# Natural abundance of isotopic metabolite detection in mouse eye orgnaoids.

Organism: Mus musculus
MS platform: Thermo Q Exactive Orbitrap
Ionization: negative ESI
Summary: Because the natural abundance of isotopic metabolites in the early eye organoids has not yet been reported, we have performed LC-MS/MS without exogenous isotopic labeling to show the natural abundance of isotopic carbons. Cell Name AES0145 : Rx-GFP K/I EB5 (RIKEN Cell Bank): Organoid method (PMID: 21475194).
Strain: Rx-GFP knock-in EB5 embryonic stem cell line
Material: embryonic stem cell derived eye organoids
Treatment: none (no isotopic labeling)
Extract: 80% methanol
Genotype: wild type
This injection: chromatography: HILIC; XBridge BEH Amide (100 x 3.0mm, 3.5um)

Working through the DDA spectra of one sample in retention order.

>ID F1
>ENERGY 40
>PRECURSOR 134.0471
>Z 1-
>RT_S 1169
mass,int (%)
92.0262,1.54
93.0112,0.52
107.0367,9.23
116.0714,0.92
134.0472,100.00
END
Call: The ion is C5H4N5-. Confidence 1.00.
Fragment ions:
m/z 92.0262 C4H2N3-
m/z 107.0367 C4H3N4-
m/z 134.0472 C5H4N5- (precursor)

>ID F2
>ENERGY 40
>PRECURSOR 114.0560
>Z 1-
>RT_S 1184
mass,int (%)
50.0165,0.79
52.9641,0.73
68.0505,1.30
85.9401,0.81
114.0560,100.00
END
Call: The ion is C5H8NO2-. Confidence 1.00.
Fragment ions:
m/z 50.0165 C4H2-•
m/z 68.0505 C4H6N-
m/z 114.0560 C5H8NO2- (precursor)

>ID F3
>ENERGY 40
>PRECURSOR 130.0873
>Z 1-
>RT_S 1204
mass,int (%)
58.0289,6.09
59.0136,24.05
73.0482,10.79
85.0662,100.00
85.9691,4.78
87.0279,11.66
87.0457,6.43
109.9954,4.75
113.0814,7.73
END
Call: The ion is C6H12NO2-. Confidence 1.00.
Fragment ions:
m/z 58.0289 C2H4NO-
m/z 59.0136 C2H3O2-
m/z 85.0662 C5H9O-
m/z 87.0457 C4H7O2-

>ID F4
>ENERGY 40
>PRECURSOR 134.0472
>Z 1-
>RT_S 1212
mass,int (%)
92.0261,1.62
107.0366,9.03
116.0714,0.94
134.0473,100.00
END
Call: The ion is C5H4N5-. Confidence 1.00.
Fragment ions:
m/z 92.0261 C4H2N3-
m/z 107.0366 C4H3N4-
m/z 134.0473 C5H4N5- (precursor)

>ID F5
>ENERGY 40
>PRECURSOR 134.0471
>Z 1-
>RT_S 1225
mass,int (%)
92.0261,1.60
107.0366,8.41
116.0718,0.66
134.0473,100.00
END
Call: The ion is C5H4N5-. Confidence 1.00.
Fragment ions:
m/z 92.0261 C4H2N3-
m/z 107.0366 C4H3N4-
m/z 134.0473 C5H4N5- (precursor)

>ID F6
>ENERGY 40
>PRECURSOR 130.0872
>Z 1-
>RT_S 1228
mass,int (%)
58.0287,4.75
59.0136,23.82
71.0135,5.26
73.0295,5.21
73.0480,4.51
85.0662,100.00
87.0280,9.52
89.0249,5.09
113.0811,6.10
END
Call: The ion is C6H12NO2-. Confidence 1.00.
Fragment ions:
m/z 59.0136 C2H3O2-
m/z 71.0135 C3H3O2-
m/z 73.0295 C3H5O2-
m/z 85.0662 C5H9O-

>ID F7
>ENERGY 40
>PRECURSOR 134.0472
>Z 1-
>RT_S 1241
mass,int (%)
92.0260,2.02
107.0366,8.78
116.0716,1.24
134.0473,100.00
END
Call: The ion is C5H4N5-. Confidence 1.00.
Fragment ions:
m/z 92.0260 C4H2N3-
m/z 107.0366 C4H3N4-
m/z 134.0473 C5H4N5- (precursor)

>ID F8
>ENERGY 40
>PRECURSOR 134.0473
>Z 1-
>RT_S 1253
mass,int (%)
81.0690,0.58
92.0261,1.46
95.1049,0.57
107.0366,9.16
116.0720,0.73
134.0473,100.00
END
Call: The ion is C5H4N5-. Confidence 1.00.
Fragment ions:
m/z 92.0261 C4H2N3-
m/z 107.0366 C4H3N4-
m/z 134.0473 C5H4N5- (precursor)
